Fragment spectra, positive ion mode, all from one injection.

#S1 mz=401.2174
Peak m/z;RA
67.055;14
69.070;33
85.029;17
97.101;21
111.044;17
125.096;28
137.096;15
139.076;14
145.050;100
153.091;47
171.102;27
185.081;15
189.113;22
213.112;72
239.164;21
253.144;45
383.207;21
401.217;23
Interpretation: Best ion formula, uncertain: C20H33O8+. RT 3.8 min.
Fragment ions: 401.217 precursor; 383.207 C20H31O7+ (loss of H2O); 253.144 C14H21O4+; 239.164 C14H23O3+; 213.112 C11H17O4+; 189.113 C9H17O4+; 185.081 C9H13O4+; 171.102 C9H15O3+; 153.091 C9H13O2+; 145.050 C6H9O4+; 139.076 C8H11O2+; 137.096 C9H13O+; 125.096 C8H13O+; 111.044 C6H7O2+; 97.101 C7H13+; 85.029 C4H5O2+; 69.070 C5H9+; 67.055 C5H7+

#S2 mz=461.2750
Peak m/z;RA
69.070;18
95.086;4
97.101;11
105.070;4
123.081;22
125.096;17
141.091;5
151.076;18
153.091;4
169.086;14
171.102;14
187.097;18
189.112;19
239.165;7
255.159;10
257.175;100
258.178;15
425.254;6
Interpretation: Likely formula C23H40O9 ([M+H]+, ion C23H41O9+). RT 4.1 min.
Fragment ions: 425.254 C23H37O7+ (loss of 2 H2O); 257.175 C14H25O4+; 255.159 C14H23O4+; 239.165 C14H23O3+; 189.112 C9H17O4+; 187.097 C9H15O4+; 171.102 C9H15O3+; 169.086 C9H13O3+; 153.091 C9H13O2+; 151.076 C9H11O2+; 141.091 C8H13O2+; 125.096 C8H13O+; 123.081 C8H11O+; 97.101 C7H13+; 95.086 C7H11+; 69.070 C5H9+

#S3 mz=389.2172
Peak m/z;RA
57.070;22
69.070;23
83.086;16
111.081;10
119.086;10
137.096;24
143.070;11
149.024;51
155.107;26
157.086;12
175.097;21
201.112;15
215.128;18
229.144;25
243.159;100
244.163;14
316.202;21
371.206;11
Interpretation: Likely formula C19H32O8 ([M+H]+, ion C19H33O8+). Class: Carboxylic acids and derivatives. RT 4.0 min.
Fragment ions: 371.206 C19H31O7+ (loss of H2O); 243.159 C13H23O4+; 229.144 C12H21O4+; 215.128 C11H19O4+; 201.112 C10H17O4+; 175.097 C8H15O4+; 157.086 C8H13O3+; 155.107 C9H15O2+; 149.024 C8H5O3+; 143.070 C7H11O3+; 137.096 C9H13O+; 119.086 C9H11+; 111.081 C7H11O+; 83.086 C6H11+; 69.070 C5H9+; 57.070 C4H9+

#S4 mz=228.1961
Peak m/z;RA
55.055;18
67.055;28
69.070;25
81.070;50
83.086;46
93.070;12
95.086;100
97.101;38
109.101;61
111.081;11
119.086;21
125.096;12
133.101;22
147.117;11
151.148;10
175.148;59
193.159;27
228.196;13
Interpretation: The ion is C13H26NO2+. Class: Fatty Acyls. RT 3.9 min.
Fragment ions: 228.196 precursor; 193.159 C13H21O+ (loss of H2O + NH3); 175.148 C13H19+ (loss of 2 H2O + NH3); 151.148 C11H19+ (loss of C2H7NO2); 147.117 C11H15+ (loss of C2H11NO2); 133.101 C10H13+ (loss of C3H13NO2); 125.096 C8H13O+; 119.086 C9H11+; 111.081 C7H11O+; 109.101 C8H13+; 97.101 C7H13+; 95.086 C7H11+; 93.070 C7H9+; 83.086 C6H11+; 81.070 C6H9+; 69.070 C5H9+; 67.055 C5H7+; 55.055 C4H7+

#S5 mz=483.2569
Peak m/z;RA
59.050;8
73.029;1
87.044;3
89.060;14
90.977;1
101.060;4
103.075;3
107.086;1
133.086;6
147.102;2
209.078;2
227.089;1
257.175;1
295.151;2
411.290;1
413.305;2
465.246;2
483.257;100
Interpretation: Likely formula C23H40O9 ([M+Na]+, ion C23H40NaO9+). This ion alone may not settle the call. RT 4.1 min.
Fragment ions: 483.257 precursor; 465.246 C23H38NaO8+ (loss of H2O); 295.151 C14H24NaO5+; 257.175 C14H25O4+; 227.089 C9H16NaO5+; 209.078 C9H14NaO4+; 147.102 C7H15O3+; 133.086 C6H13O3+; 107.086 C8H11+; 103.075 C5H11O2+; 101.060 C5H9O2+; 89.060 C4H9O2+; 87.044 C4H7O2+; 73.029 C3H5O2+; 59.050 C3H7O+

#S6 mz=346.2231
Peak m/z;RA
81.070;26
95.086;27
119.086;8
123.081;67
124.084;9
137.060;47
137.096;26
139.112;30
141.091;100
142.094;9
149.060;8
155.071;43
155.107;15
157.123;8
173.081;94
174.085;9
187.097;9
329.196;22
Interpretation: The ion is C17H32NO6+. RT 4.0 min.
Fragment ions: 329.196 C17H29O6+ (loss of NH3); 187.097 C9H15O4+; 173.081 C8H13O4+; 157.123 C9H17O2+; 155.107 C9H15O2+; 155.071 C8H11O3+; 149.060 C9H9O2+; 141.091 C8H13O2+; 139.112 C9H15O+; 137.096 C9H13O+; 137.060 C8H9O2+; 123.081 C8H11O+; 119.086 C9H11+; 95.086 C7H11+; 81.070 C6H9+

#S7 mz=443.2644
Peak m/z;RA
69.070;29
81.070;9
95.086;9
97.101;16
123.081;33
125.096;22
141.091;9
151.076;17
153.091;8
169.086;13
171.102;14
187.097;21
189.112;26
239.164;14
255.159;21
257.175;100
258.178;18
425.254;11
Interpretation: The ion is C23H39O8+. RT 4.1 min.
Fragment ions: 425.254 C23H37O7+ (loss of H2O); 257.175 C14H25O4+; 255.159 C14H23O4+; 239.164 C14H23O3+; 189.112 C9H17O4+; 187.097 C9H15O4+; 171.102 C9H15O3+; 169.086 C9H13O3+; 153.091 C9H13O2+; 151.076 C9H11O2+; 141.091 C8H13O2+; 125.096 C8H13O+; 123.081 C8H11O+; 97.101 C7H13+; 95.086 C7H11+; 81.070 C6H9+; 69.070 C5H9+

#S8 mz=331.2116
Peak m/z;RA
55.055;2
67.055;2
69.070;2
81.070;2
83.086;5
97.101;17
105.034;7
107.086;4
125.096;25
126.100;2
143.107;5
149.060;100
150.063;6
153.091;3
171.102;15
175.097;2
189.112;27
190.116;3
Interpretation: Best ion formula, uncertain: C17H31O6+. RT 4.2 min.
Fragment ions: 189.112 C9H17O4+; 171.102 C9H15O3+; 149.060 C9H9O2+; 143.107 C8H15O2+; 125.096 C8H13O+; 105.034 C7H5O+; 97.101 C7H13+; 83.086 C6H11+
Chance of each structure for C17H30O6 [M+H]+: O=C(O)CCCCCCCOC(=O)CCCCCCCC(=O)O (in silico), p=10%; other, p=90%

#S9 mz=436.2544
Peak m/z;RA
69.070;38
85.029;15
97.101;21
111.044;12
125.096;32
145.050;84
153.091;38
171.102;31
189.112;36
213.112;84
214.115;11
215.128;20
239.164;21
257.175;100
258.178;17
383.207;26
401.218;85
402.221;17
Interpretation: Likely formula C20H34O9 ([M+NH4]+, ion C20H38NO9+). RT 3.8 min.
Fragment ions: 401.218 C20H33O8+ (loss of H2O + NH3); 383.207 C20H31O7+ (loss of 2 H2O + NH3); 257.175 C14H25O4+; 239.164 C14H23O3+; 215.128 C11H19O4+; 213.112 C11H17O4+; 189.112 C9H17O4+; 171.102 C9H15O3+; 153.091 C9H13O2+; 145.050 C6H9O4+; 125.096 C8H13O+; 111.044 C6H7O2+; 97.101 C7H13+; 85.029 C4H5O2+; 69.070 C5H9+

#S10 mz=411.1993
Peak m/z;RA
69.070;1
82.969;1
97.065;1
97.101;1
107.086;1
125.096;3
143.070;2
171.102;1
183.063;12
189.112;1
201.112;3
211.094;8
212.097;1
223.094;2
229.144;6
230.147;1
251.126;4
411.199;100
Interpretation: Likely formula C19H32O8 ([M+Na]+, ion C19H32NaO8+). RT 4.0 min.
Fragment ions: 411.199 precursor; 251.126 C12H20NaO4+; 229.144 C12H21O4+; 223.094 C10H16NaO4+; 211.094 C9H16NaO4+; 201.112 C10H17O4+; 189.112 C9H17O4+; 183.063 C7H12NaO4+; 171.102 C9H15O3+; 143.070 C7H11O3+; 125.096 C8H13O+; 107.086 C8H11+; 97.101 C7H13+; 97.065 C6H9O+; 69.070 C5H9+

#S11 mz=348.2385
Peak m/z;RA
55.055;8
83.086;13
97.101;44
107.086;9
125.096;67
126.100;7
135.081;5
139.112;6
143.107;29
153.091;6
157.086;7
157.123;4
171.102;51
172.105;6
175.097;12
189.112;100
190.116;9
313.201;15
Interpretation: Likely formula C17H30O6 ([M+NH4]+, ion C17H34NO6+). Class: Fatty Acyls. RT 4.2 min.
Fragment ions: 313.201 C17H29O5+ (loss of H2O + NH3); 189.112 C9H17O4+; 175.097 C8H15O4+; 171.102 C9H15O3+; 157.123 C9H17O2+; 157.086 C8H13O3+; 153.091 C9H13O2+; 143.107 C8H15O2+; 139.112 C9H15O+; 135.081 C9H11O+; 125.096 C8H13O+; 107.086 C8H11+; 97.101 C7H13+; 83.086 C6H11+; 55.055 C4H7+

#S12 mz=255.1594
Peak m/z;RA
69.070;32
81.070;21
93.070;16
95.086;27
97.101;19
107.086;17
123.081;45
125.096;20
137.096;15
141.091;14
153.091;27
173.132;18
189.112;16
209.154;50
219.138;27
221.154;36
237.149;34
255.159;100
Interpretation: The ion is C14H23O4+. RT 3.9 min.
Fragment ions: 255.159 precursor; 237.149 C14H21O3+ (loss of H2O); 219.138 C14H19O2+ (loss of 2 H2O); 209.154 C13H21O2+ (loss of CH2O2); 189.112 C9H17O4+ (loss of C5H6); 173.132 C13H17+ (loss of CH6O4); 153.091 C9H13O2+; 141.091 C8H13O2+; 137.096 C9H13O+; 125.096 C8H13O+; 123.081 C8H11O+; 107.086 C8H11+; 97.101 C7H13+; 95.086 C7H11+; 93.070 C7H9+; 81.070 C6H9+; 69.070 C5H9+

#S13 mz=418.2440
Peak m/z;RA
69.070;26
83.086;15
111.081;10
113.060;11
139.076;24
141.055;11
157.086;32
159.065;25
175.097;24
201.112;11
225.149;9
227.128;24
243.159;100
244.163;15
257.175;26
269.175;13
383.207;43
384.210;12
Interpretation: Likely formula C20H32O8 ([M+NH4]+, ion C20H36NO8+). RT 4.1 min.
Fragment ions: 383.207 C20H31O7+ (loss of H2O + NH3); 269.175 C15H25O4+; 257.175 C14H25O4+; 243.159 C13H23O4+; 227.128 C12H19O4+; 225.149 C13H21O3+; 201.112 C10H17O4+; 175.097 C8H15O4+; 159.065 C7H11O4+; 157.086 C8H13O3+; 141.055 C7H9O3+; 139.076 C8H11O2+; 113.060 C6H9O2+; 111.081 C7H11O+; 83.086 C6H11+; 69.070 C5H9+

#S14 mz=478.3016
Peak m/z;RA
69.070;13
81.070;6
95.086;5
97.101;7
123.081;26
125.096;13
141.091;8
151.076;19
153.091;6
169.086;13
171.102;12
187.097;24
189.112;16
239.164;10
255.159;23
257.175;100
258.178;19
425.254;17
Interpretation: Likely formula C23H40O9 ([M+NH4]+, ion C23H44NO9+). RT 4.1 min.
Fragment ions: 425.254 C23H37O7+ (loss of 2 H2O + NH3); 257.175 C14H25O4+; 255.159 C14H23O4+; 239.164 C14H23O3+; 189.112 C9H17O4+; 187.097 C9H15O4+; 171.102 C9H15O3+; 169.086 C9H13O3+; 153.091 C9H13O2+; 151.076 C9H11O2+; 141.091 C8H13O2+; 125.096 C8H13O+; 123.081 C8H11O+; 97.101 C7H13+; 95.086 C7H11+; 81.070 C6H9+; 69.070 C5H9+

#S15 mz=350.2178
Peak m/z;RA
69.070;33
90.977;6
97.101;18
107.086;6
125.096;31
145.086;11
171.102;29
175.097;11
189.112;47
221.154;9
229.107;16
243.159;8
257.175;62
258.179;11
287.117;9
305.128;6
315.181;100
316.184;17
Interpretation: Likely formula C16H28O7 ([M+NH4]+, ion C16H32NO7+). RT 3.8 min.
Fragment ions: 315.181 C16H27O6+ (loss of H2O + NH3); 257.175 C14H25O4+ (loss of C2H7NO3); 243.159 C13H23O4+; 221.154 C14H21O2+; 189.112 C9H17O4+; 175.097 C8H15O4+; 171.102 C9H15O3+; 145.086 C7H13O3+; 125.096 C8H13O+; 107.086 C8H11+; 97.101 C7H13+; 69.070 C5H9+

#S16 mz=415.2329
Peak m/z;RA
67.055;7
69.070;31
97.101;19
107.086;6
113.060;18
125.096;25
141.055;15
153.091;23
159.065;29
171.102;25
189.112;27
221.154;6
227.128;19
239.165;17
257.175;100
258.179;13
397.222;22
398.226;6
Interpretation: The ion is C21H35O8+. RT 3.9 min.
Fragment ions: 397.222 C21H33O7+ (loss of H2O); 257.175 C14H25O4+; 239.165 C14H23O3+; 227.128 C12H19O4+; 221.154 C14H21O2+; 189.112 C9H17O4+; 171.102 C9H15O3+; 159.065 C7H11O4+; 153.091 C9H13O2+; 141.055 C7H9O3+; 125.096 C8H13O+; 113.060 C6H9O2+; 107.086 C8H11+; 97.101 C7H13+; 69.070 C5H9+; 67.055 C5H7+

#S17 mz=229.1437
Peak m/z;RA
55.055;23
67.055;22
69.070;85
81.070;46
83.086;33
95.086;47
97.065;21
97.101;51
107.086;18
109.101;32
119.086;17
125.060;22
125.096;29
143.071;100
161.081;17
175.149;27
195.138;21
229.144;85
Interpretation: The ion is C12H21O4+. RT 3.8 min.
Fragment ions: 229.144 precursor; 161.081 C7H13O4+ (loss of C5H8); 143.071 C7H11O3+ (loss of C5H10O); 125.096 C8H13O+; 125.060 C7H9O2+; 119.086 C9H11+; 109.101 C8H13+; 107.086 C8H11+; 97.101 C7H13+; 97.065 C6H9O+; 95.086 C7H11+; 83.086 C6H11+; 81.070 C6H9+; 69.070 C5H9+; 67.055 C5H7+; 55.055 C4H7+

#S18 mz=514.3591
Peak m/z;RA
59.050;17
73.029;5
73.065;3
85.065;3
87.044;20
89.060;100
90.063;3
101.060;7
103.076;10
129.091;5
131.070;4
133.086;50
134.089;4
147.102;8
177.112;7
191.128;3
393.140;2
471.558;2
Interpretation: Likely formula C24H48O10 ([M+NH4]+, ion C24H52NO10+). RT 3.8 min.
Fragment ions: 177.112 C8H17O4+; 147.102 C7H15O3+; 133.086 C6H13O3+; 129.091 C7H13O2+; 103.076 C5H11O2+; 101.060 C5H9O2+; 89.060 C4H9O2+; 87.044 C4H7O2+; 73.029 C3H5O2+; 59.050 C3H7O+

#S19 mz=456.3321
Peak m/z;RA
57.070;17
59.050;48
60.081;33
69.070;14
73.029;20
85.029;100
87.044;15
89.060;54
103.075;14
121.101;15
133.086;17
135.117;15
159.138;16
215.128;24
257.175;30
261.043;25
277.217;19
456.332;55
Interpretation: [M+H]+ of CAR 18:2;O2, C25H45NO6 (rule-based lipid annotation). RT 4.2 min.
Fragment ions: 456.332 precursor; 277.217 C18H29O2+; 257.175 C14H25O4+; 215.128 C11H19O4+; 159.138 C9H19O2+; 135.117 C10H15+; 121.101 C9H13+; 103.075 C5H11O2+; 87.044 C4H7O2+; 85.029 C4H5O2+; 73.029 C3H5O2+; 69.070 C5H9+; 60.081 C3H10N+; 59.050 C3H7O+; 57.070 C4H9+

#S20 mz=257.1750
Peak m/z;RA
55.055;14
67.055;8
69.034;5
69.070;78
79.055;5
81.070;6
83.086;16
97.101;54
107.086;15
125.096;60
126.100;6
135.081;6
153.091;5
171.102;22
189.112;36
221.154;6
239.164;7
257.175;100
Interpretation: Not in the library, but it fragments like Azelaic acid (O=C(O)CCCCCCCC(=O)O) offset by +68.0626 = +C5H8. 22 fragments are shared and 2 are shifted. So [M+H]+ of C14H24O4. Treat the relationship as a lead only. May be an in-source fragment of S14. RT 4.1 min.
Fragment ions: 257.175 precursor; 239.164 C14H23O3+ (loss of H2O); 221.154 C14H21O2+ (loss of 2 H2O); 189.112 C9H17O4+ (loss of C5H8); 171.102 C9H15O3+ (loss of C5H10O); 153.091 C9H13O2+; 135.081 C9H11O+; 125.096 C8H13O+; 107.086 C8H11+; 97.101 C7H13+; 83.086 C6H11+; 81.070 C6H9+; 79.055 C6H7+; 69.070 C5H9+; 69.034 C4H5O+; 67.055 C5H7+; 55.055 C4H7+

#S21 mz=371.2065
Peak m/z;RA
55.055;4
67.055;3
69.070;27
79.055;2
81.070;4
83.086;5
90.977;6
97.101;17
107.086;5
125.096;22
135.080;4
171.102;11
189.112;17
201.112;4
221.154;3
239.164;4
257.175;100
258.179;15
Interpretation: The ion is C19H31O7+. This ion alone may not settle the call. RT 4.1 min.
Fragment ions: 257.175 C14H25O4+; 189.112 C9H17O4+; 171.102 C9H15O3+; 125.096 C8H13O+; 107.086 C8H11+; 97.101 C7H13+; 83.086 C6H11+; 69.070 C5H9+

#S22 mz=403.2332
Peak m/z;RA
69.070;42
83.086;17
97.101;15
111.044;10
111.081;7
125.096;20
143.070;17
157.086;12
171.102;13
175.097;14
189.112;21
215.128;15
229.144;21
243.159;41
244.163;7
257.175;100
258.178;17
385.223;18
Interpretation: Likely formula C20H34O8 ([M+H]+, ion C20H35O8+). RT 4.2 min.
Fragment ions: 385.223 C20H33O7+ (loss of H2O); 257.175 C14H25O4+; 243.159 C13H23O4+; 229.144 C12H21O4+; 215.128 C11H19O4+; 189.112 C9H17O4+; 175.097 C8H15O4+; 171.102 C9H15O3+; 157.086 C8H13O3+; 143.070 C7H11O3+; 125.096 C8H13O+; 111.081 C7H11O+; 111.044 C6H7O2+; 97.101 C7H13+; 83.086 C6H11+; 69.070 C5H9+

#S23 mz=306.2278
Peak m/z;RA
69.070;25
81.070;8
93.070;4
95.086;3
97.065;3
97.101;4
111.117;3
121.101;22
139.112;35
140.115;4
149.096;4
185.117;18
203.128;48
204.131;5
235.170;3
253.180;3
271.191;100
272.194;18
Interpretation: Likely formula C15H28O5 ([M+NH4]+, ion C15H32NO5+). RT 4.0 min.
Fragment ions: 271.191 C15H27O4+ (loss of H2O + NH3); 203.128 C10H19O4+; 139.112 C9H15O+; 121.101 C9H13+; 93.070 C7H9+; 81.070 C6H9+; 69.070 C5H9+
Chance of each structure for C15H28O5 [M+NH4]+: neopentyl glycol sebacate, CC(C)(CO)COC(=O)CCCCCCCCC(=O)O, p=44%; other, p=56%

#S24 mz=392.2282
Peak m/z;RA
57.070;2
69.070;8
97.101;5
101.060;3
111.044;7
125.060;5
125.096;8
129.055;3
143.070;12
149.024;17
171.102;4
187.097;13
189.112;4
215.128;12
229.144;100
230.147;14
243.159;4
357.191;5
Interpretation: Likely formula C18H30O8 ([M+NH4]+, ion C18H34NO8+). Class: Carboxylic acids and derivatives. RT 3.9 min.
Fragment ions: 357.191 C18H29O7+ (loss of H2O + NH3); 243.159 C13H23O4+; 229.144 C12H21O4+; 215.128 C11H19O4+; 189.112 C9H17O4+; 187.097 C9H15O4+; 171.102 C9H15O3+; 149.024 C8H5O3+; 143.070 C7H11O3+; 125.096 C8H13O+; 125.060 C7H9O2+; 111.044 C6H7O2+; 97.101 C7H13+; 69.070 C5H9+

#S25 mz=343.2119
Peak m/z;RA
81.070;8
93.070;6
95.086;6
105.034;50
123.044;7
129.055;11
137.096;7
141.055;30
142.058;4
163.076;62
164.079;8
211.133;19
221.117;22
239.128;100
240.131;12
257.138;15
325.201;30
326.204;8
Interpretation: The ion is C18H31O6+. RT 3.9 min.
Fragment ions: 325.201 C18H29O5+ (loss of H2O); 257.138 C13H21O5+ (loss of C5H10O); 239.128 C13H19O4+; 211.133 C12H19O3+; 163.076 C10H11O2+; 141.055 C7H9O3+; 137.096 C9H13O+; 129.055 C6H9O3+; 123.044 C7H7O2+; 105.034 C7H5O+; 95.086 C7H11+; 93.070 C7H9+; 81.070 C6H9+

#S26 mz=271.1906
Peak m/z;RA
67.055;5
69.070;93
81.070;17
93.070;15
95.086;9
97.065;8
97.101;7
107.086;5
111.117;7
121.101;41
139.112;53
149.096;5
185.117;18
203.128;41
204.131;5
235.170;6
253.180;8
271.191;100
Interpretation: The ion is C15H27O4+. RT 4.0 min.
Fragment ions: 271.191 precursor; 253.180 C15H25O3+ (loss of H2O); 235.170 C15H23O2+ (loss of 2 H2O); 203.128 C10H19O4+ (loss of C5H8); 185.117 C10H17O3+ (loss of C5H10O); 149.096 C10H13O+; 139.112 C9H15O+; 121.101 C9H13+; 111.117 C8H15+; 107.086 C8H11+; 97.101 C7H13+; 97.065 C6H9O+; 95.086 C7H11+; 93.070 C7H9+; 81.070 C6H9+; 69.070 C5H9+; 67.055 C5H7+

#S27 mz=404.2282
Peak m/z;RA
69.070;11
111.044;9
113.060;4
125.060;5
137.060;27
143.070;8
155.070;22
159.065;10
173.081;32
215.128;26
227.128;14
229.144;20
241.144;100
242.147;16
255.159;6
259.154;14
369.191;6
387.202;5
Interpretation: Likely formula C19H30O8 ([M+NH4]+, ion C19H34NO8+). RT 3.9 min.
Fragment ions: 387.202 C19H31O8+ (loss of NH3); 369.191 C19H29O7+ (loss of H2O + NH3); 259.154 C13H23O5+; 255.159 C14H23O4+; 241.144 C13H21O4+; 229.144 C12H21O4+; 227.128 C12H19O4+; 215.128 C11H19O4+; 173.081 C8H13O4+; 159.065 C7H11O4+; 155.070 C8H11O3+; 143.070 C7H11O3+; 137.060 C8H9O2+; 125.060 C7H9O2+; 113.060 C6H9O2+; 111.044 C6H7O2+; 69.070 C5H9+
Chance of each structure for C19H30O8 [M+NH4]+: CC1(C)COC(=O)CCCCC(=O)OCCOC(=O)CCCCC(=O)OC1, p=13%; other, p=87%

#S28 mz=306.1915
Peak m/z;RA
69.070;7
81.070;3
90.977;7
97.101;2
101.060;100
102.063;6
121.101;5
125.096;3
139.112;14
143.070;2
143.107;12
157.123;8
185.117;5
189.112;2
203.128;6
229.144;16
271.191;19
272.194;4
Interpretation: Likely formula C14H24O6 ([M+NH4]+, ion C14H28NO6+). RT 4.0 min.
Fragment ions: 229.144 C12H21O4+ (loss of C2H7NO2); 203.128 C10H19O4+; 185.117 C10H17O3+; 157.123 C9H17O2+; 143.107 C8H15O2+; 139.112 C9H15O+; 121.101 C9H13+; 101.060 C5H9O2+; 69.070 C5H9+

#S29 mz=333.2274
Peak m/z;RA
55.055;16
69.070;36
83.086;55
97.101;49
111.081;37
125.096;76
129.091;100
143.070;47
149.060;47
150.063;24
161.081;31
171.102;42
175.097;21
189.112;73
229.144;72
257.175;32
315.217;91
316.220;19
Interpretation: Likely formula C17H32O6 ([M+H]+, ion C17H33O6+). Class: Fatty Acyls. RT 4.0 min.
Fragment ions: 315.217 C17H31O5+ (loss of H2O); 257.175 C14H25O4+ (loss of C3H8O2); 229.144 C12H21O4+; 189.112 C9H17O4+; 175.097 C8H15O4+; 171.102 C9H15O3+; 161.081 C7H13O4+; 149.060 C9H9O2+; 143.070 C7H11O3+; 129.091 C7H13O2+; 125.096 C8H13O+; 111.081 C7H11O+; 97.101 C7H13+; 83.086 C6H11+; 69.070 C5H9+; 55.055 C4H7+

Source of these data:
Species: Mus musculus
Instrument: Q Exactive
Preparation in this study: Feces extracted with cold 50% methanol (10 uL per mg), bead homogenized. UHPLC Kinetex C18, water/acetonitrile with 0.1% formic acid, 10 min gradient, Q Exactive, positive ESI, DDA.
Method: C18 positive mode DDA Q Exactive
Material: serum
Project: Maternal Infant Mouse Antibiotics
Tags: antibiotics, milk
